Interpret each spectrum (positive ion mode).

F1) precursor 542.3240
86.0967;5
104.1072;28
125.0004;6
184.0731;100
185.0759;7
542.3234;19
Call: Fragments are those of a lysophosphatidylcholine. Mass fits LPC 20:5, C28H48NO7P, as [M+H]+. Observed at 6.2 min.
Peaks:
  542.3234: C28H49NO7P+ precursor
  184.0731: C5H15NO4P+
  125.0004: C2H6O4P+
  104.1072: C5H14NO+
  86.0967: C5H12N+

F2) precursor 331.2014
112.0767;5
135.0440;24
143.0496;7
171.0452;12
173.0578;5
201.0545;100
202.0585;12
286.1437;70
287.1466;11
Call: C19H27N2O3+; most likely C19H26N2O3 as [M+H]+. No structure assigned. Likely class: Benzodioxoles. Observed at 5.8 min.
Peaks:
  286.1437: C17H20NO3+ (loss of C2H7N)
  201.0545: C12H9O3+
  171.0452: C11H7O2+
  143.0496: C10H7O+
  135.0440: C8H7O2+
  112.0767: C6H10NO+

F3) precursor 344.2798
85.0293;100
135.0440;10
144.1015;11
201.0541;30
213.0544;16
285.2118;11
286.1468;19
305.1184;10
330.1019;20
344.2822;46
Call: Ion formula C19H38NO4+; adduct and structure open. Likely class: Fatty Acyls. Observed at 5.8 min.
Peaks:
  344.2822: C19H38NO4+ precursor
  144.1015: C7H14NO2+
  135.0440: C8H7O2+
  85.0293: C4H5O2+

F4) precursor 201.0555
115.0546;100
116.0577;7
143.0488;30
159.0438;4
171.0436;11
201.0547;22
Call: Ion formula C12H9O3+; adduct and structure open. Likely class: Benzodioxoles. Observed at 5.8 min.
Structure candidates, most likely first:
  0.30 Piperic Acid, O=C(O)C=CC=Cc1ccc2c(c1)OCO2 as [M+H-H2O]+
  0.03 4-(1,3-benzodioxol-5-ylmethylidene)cyclobut-2-en-1-one, O=C1C=CC1=Cc1ccc2c(c1)OCO2 as [M+H]+
  0.67 none of these
Peaks:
  201.0547: C12H9O3+ precursor
  171.0436: C11H7O2+ (loss of CH2O)
  159.0438: C10H7O2+ (loss of C2H2O)
  143.0488: C10H7O+ (loss of C2H2O2)
  115.0546: C9H7+ (loss of C3H2O3)

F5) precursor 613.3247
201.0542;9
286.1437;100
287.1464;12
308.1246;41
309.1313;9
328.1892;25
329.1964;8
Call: Unknown. Observed at 5.8 min.

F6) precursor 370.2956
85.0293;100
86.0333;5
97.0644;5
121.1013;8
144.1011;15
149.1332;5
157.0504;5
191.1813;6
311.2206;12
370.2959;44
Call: [M+H]+ of CAR 14:1, C21H39NO4 (rule-based lipid annotation). Observed at 6.1 min.
Peaks:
  370.2959: C21H40NO4+ precursor
  157.0504: C7H9O4+
  149.1332: C11H17+
  121.1013: C9H13+
  97.0644: C6H9O+
  85.0293: C4H5O2+

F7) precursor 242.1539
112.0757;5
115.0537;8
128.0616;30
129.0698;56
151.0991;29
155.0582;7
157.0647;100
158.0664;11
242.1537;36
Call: Ion formula C16H20NO+; adduct and structure open. Likely class: Piperidines. Observed at 5.8 min.
Peaks:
  242.1537: C16H20NO+ precursor
  157.0647: C11H9O+ (loss of C5H11N)
  151.0991: C9H13NO+•
  129.0698: C10H9+
  128.0616: C10H8+•
  115.0537: C9H7+
  112.0757: C6H10NO+

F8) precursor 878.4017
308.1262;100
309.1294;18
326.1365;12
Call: Unknown. Observed at 5.7 min.

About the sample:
Source given for the study: food metagenome
Instrument: maXis
Study design: Untargeted LC-MS/MS metabolomics of simple and complex foods extracted in ethanol, part of a global food survey (plate 1). Samples were run at different dilutions alongside solvent blanks and standard mixes.
Preparation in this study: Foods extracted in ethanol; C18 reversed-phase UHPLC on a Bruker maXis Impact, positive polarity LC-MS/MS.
Dose: 10x dilution
Material: food
Method: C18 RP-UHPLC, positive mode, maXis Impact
Extract: ethanol
Project: FOOD Project - Plate 1
Tags: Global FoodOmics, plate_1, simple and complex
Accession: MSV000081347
